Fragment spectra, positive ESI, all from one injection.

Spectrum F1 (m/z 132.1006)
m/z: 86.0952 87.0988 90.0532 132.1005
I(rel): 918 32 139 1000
ann: [C5H12N+] - - [C6H14NO2+ (precursor)]
Call: C6H14NO2+; most likely C6H13NO2 as [M+H]+. No structure assigned. Class: Carboxylic acids and derivatives. RT = 20 s.
Chance of each structure for C6H13NO2 [M+H]+: 2-(propylamino)propanoic acid, CCCNC(C)C(=O)O (0.07) | Leucine, CC(C)CC(N)C(=O)O (0.07) | other (0.86)

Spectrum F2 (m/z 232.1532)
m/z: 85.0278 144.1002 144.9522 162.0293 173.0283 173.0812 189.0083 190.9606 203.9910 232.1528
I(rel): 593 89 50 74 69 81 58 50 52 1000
ann: [C4H5O2+] [C7H14NO2+] - - - - - - - [C11H22NO4+ (precursor)]
Call: Level 3: CAR 4:0 | C11H21NO4 | [M+H]+. RT = 23 s

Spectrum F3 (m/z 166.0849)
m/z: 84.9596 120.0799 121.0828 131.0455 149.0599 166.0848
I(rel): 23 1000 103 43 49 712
ann: - [C8H10N+] - - - [C9H12NO2+ (precursor)]
Call: Level 2: Phenylalanine | C9H11NO2 | [M+H]+ | NC(Cc1ccccc1)C(=O)O. RT = 62 s

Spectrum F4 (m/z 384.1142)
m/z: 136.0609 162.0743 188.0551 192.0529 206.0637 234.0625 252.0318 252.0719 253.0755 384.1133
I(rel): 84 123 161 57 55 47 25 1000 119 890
ann: [C5H6N5+ protonated adenine] [C6H12NO4+] - - - - - [C9H10N5O4+] - [C14H18N5O8+ (precursor)]
Call: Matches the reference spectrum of S-N6-succinyladenosine. Formula C14H17N5O8, ion [M+H]+, structure O=C(O)CC(Nc1ncnc2c1ncn2C1OC(CO)C(O)C1O)C(=O)O. RT = 194 s

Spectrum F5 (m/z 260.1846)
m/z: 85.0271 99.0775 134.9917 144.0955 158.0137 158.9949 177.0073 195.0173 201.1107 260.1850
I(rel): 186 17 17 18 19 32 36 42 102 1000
ann: [C4H5O2+] - - - - - - - [C10H17O4+] [C13H26NO4+ (precursor)]
Call: Composition C13H26NO4+; not identified further. RT = 255 s

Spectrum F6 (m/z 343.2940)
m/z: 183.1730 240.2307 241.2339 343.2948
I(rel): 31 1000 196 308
ann: - [C15H30NO+] - [C19H39N2O3+ (precursor)]
Call: Composition C19H39N2O3+; not identified further. Class: Carboxylic acids and derivatives. RT = 404 s

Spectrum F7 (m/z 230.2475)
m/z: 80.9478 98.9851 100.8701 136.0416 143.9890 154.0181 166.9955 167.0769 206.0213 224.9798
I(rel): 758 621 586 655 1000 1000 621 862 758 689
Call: No confident match or formula. RT = 408 s

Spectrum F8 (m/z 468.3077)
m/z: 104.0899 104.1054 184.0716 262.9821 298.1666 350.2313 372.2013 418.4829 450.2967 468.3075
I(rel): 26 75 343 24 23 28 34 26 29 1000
ann: - [C5H14NO+] [C5H15NO4P+] - - [C20H32NO4+] - - [C22H45NO6P+] [C22H47NO7P+ (precursor)]
Call: Level 3: LPC 14:0 | C22H46NO7P | [M+H]+. Branching and the place of the chain on the backbone are not determined. RT = 462 s

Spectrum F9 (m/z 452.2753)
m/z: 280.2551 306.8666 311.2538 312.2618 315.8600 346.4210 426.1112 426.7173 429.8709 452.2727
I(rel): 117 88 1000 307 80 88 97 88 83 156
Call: lysophosphatidylethanolamine; LPE 16:1; C21H42NO7P; [M+H]+. RT = 463 s

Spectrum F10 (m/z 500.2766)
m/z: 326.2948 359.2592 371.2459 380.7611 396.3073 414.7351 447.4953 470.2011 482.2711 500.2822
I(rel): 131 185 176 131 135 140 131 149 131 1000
ann: - - - - [C23H42NO4+] - - - - -
Call: Level 3: LPE 20:5 | C25H42NO7P | [M+H]+. RT = 469 s

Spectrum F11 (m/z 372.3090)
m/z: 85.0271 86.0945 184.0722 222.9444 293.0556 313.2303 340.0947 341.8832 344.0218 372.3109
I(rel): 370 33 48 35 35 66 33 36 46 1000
ann: [C4H5O2+] - - - - - - - - [C21H42NO4+ (precursor)]
Call: Composition C21H42NO4+; not identified further. Class: Fatty Acyls. RT = 481 s

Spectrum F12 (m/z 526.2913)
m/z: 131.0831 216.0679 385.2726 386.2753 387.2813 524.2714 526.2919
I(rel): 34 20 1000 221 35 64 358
ann: - - [C25H37O3+] - - - [C27H45NO7P+ (precursor)]
Call: [M+H]+ of LPE 22:6, C27H44NO7P (rule-based lipid annotation). The chain is known only by its carbons and double bonds. RT = 485 s

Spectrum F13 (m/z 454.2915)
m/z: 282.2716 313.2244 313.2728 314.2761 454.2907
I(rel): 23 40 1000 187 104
ann: - - [C19H37O3+] - [C21H45NO7P+ (precursor)]
Call: Lipid: LPE 16:0 (C21H44NO7P, [M+H]+). RT = 494 s

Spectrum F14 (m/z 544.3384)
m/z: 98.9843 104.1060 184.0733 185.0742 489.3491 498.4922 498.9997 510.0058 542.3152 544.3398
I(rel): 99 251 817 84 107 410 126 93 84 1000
ann: [H4O4P+] [C5H14NO+] [C5H15NO4P+] - - - - - - [C28H51NO7P+ (precursor)]
Call: Lipid: LPC 20:4 (C28H50NO7P, [M+H]+). RT = 495 s

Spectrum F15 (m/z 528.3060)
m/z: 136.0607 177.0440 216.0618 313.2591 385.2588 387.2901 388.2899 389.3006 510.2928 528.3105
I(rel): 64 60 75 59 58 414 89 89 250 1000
ann: - - [C5H15NO6P+] - - - - [C25H41O3+] [C27H45NO6P+] [C27H47NO7P+ (precursor)]
Call: [M+H]+ of LPE 22:5, C27H46NO7P (rule-based lipid annotation). RT = 500 s

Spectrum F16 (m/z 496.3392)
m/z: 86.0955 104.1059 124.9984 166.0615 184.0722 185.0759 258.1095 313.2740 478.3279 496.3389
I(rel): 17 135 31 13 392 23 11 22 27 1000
ann: [C5H12N+] [C5H14NO+] [C2H6O4P+] - [C5H15NO4P+] - - - [C24H49NO6P+] [C24H51NO7P+ (precursor)]
Call: LPC 16:0, C24H50NO7P, [M+H]+; lysophosphatidylcholine by its class-specific fragments. RT = 508 s

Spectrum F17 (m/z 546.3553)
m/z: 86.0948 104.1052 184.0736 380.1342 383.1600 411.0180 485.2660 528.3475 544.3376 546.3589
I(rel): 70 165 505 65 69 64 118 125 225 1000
ann: - - [C12H10NO+] - - - - - - -
Call: [M+H]+ of LPC 20:3, C28H52NO7P (rule-based lipid annotation). RT = 509 s

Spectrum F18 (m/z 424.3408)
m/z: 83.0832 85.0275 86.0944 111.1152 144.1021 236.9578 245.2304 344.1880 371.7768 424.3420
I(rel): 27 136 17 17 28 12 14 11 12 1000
ann: - [C4H5O2+] - [C8H15+] - - - - - [C25H46NO4+ (precursor)]
Call: Composition C25H46NO4+; not identified further. Class: Fatty Acyls. RT = 510 s

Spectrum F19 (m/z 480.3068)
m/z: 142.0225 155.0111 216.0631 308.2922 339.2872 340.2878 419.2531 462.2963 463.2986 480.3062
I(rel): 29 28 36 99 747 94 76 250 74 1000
ann: - - - [C20H38NO+] [C21H39O3+] - [C21H40O6P+] [C23H45NO6P+] - [C23H47NO7P+ (precursor)]
Call: [M+H]+ of LPE 18:1, C23H46NO7P (rule-based lipid annotation). RT = 514 s

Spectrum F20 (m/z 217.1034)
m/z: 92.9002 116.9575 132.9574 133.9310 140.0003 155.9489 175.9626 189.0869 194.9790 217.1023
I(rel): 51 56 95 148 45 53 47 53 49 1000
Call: Not annotated. RT = 522 s

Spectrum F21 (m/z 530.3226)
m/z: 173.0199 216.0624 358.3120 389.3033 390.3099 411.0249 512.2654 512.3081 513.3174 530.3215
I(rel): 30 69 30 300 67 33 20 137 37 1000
ann: [C3H10O6P+] [C5H15NO6P+] - [C25H41O3+] [C21H45NO3P+] - - [C27H47NO6P+] [C27H48NO6P+•] [C27H49NO7P+ (precursor)]
Call: [M+H]+ of LPE 22:4, C27H48NO7P (rule-based lipid annotation). RT = 524 s

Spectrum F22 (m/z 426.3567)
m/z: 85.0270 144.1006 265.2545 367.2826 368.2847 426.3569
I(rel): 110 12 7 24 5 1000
ann: [C4H5O2+] [C7H14NO2+] - [C22H39O4+] - [C25H48NO4+ (precursor)]
Call: acylcarnitine; CAR 18:1; C25H47NO4; [M+H]+. RT = 539 s

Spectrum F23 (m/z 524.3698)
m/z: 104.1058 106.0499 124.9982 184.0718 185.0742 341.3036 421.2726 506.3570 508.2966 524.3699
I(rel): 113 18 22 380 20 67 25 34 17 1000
ann: [C5H14NO+] [C3H8NO3+] [C2H6O4P+] [C5H15NO4P+] - [C21H41O3+] - [C26H53NO6P+] - [C26H55NO7P+ (precursor)]
Call: Fragments are those of a lysophosphatidylcholine. Mass fits LPC 18:0, C26H54NO7P, as [M+H]+. RT = 556 s

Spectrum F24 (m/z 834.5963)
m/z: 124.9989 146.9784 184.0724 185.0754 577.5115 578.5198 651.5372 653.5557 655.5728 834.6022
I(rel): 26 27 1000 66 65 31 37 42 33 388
ann: - - [C5H15NO4P+] - - - - - - [C48H85NO8P+ (precursor)]
Call: C48H85NO8P+; most likely C48H84NO8P as [M+H]+. No structure assigned. Class: Glycerophospholipids. RT = 569 s

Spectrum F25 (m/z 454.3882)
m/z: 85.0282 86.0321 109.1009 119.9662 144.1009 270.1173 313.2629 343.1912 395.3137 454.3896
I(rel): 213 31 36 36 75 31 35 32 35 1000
ann: [C4H5O2+] - [C8H13+] - [C7H14NO2+] - - - [C24H43O4+] [C27H52NO4+ (precursor)]
Call: acylcarnitine; CAR 20:1; C27H51NO4; [M+H]+. RT = 583 s

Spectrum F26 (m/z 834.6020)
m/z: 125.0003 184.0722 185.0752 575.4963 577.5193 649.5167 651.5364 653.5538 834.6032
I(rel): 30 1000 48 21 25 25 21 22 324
ann: - [C5H15NO4P+] - - - - - - [C48H85NO8P+ (precursor)]
Call: Level 3: PC 40:6 | C48H84NO8P | [M+H]+. RT = 591 s

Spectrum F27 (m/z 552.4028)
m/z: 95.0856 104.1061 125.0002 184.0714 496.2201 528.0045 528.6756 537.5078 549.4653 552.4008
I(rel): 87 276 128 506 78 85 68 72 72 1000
ann: [C7H11+] [C5H14NO+] - [C5H15NO4P+] - - - - - [C28H59NO7P+ (precursor)]
Call: [M+H]+ of LPC 20:0, C28H58NO7P (rule-based lipid annotation). RT = 604 s

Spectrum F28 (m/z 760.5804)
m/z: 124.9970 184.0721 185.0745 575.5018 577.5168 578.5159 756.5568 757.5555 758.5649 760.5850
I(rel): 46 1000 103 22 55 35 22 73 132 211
ann: - [C5H15NO4P+] - - [C37H69O4+] - - - - [C42H83NO8P+ (precursor)]
Call: Level 3: PC 34:1 | C42H82NO8P | [M+H]+. RT = 611 s

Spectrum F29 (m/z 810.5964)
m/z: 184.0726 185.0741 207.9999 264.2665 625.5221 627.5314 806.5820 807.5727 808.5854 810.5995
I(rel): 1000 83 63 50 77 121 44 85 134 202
ann: [C5H15NO4P+] - [C5H7NO6P+] [C18H34N+] - [C41H71O4+] - - - [C46H85NO8P+ (precursor)]
Call: C46H85NO8P+; most likely C46H84NO8P as [M+H]+. No structure assigned. Class: Glycerophospholipids. RT = 616 s

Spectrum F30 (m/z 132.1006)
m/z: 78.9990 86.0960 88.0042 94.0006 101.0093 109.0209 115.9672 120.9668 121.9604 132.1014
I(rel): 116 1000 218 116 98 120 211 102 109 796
ann: - [C5H12N+] - - - - - - - [C6H14NO2+ (precursor)]
Call: C6H14NO2+; most likely C6H13NO2 as [M+H]+. No structure assigned. Class: Carboxylic acids and derivatives. RT = 617 s.
Chance of each structure for C6H13NO2 [M+H]+: Leucine, CC(C)CC(N)C(=O)O (0.09) | Isoleucine, CCC(C)C(N)C(=O)O (0.05) | other (0.86)

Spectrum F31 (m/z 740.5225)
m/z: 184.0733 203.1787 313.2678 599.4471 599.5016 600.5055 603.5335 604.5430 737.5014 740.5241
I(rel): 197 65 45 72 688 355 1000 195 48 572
ann: [C5H15NO4P+] [C15H23+] - - [C39H67O4+] [C35H71NO4P+] [C39H71O4+] - - [C41H75NO8P+ (precursor)]
Call: Formula only (level 4): ion C41H75NO8P+; adduct uncertain. RT = 619 s

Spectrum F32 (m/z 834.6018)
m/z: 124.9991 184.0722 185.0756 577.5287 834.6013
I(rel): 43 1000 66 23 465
ann: [C2H6O4P+] [C5H15NO4P+] - - [C48H85NO8P+ (precursor)]
Call: [M+H]+ of PC 40:6, C48H84NO8P (rule-based lipid annotation). RT = 628 s

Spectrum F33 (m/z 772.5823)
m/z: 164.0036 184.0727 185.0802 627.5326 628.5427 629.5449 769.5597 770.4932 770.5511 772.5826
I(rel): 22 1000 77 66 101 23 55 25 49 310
ann: - [C5H15NO4P+] [C9H13O4+] [C41H71O4+] [C37H75NO4P+] - - - - [C43H83NO8P+ (precursor)]
Call: Composition C43H83NO8P+; not identified further. Class: Glycerophospholipids. RT = 639 s

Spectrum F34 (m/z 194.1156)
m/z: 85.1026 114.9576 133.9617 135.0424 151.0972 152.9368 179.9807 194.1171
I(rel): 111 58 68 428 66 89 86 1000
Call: Unassigned. RT = 641 s

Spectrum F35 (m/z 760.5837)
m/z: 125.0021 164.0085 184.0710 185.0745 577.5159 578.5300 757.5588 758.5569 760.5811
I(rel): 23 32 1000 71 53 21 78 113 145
ann: - - [C9H12O4+•] - [C37H69O4+] - - - [C42H83NO8P+ (precursor)]
Call: PC 34:1, C42H82NO8P, [M+H]+; phosphatidylcholine by its class-specific fragments. RT = 648 s

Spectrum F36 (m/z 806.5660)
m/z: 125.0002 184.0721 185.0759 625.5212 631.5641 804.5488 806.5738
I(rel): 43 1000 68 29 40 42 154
ann: - [C5H15NO4P+] - - - - [C46H81NO8P+ (precursor)]
Call: Level 3: PC 38:6 | C46H80NO8P | [M+H]+. RT = 648 s

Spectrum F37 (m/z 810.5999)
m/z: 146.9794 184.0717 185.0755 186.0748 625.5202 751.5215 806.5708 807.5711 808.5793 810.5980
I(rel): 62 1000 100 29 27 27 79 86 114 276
ann: - [C5H15NO4P+] - - - - - - - [C46H85NO8P+ (precursor)]
Call: C46H85NO8P+; most likely C46H84NO8P as [M+H]+. No structure assigned. RT = 652 s

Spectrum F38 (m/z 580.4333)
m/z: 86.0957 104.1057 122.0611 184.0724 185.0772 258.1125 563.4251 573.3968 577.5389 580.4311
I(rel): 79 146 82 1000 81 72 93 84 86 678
ann: [C5H12N+] [C5H14NO+] - [C5H15NO4P+] - - - - - [C30H63NO7P+ (precursor)]
Call: Level 3: LPC 22:0 | C30H62NO7P | [M+H]+. RT = 656 s

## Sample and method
Sample origin: Mus musculus
Instrument: Bruker impact HD (Q-TOF)
Sample metadata: time: embryonic day 15.5
Study: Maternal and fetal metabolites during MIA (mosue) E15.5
Tags: pregnancy, microbiome, fetomaternal, E15.5
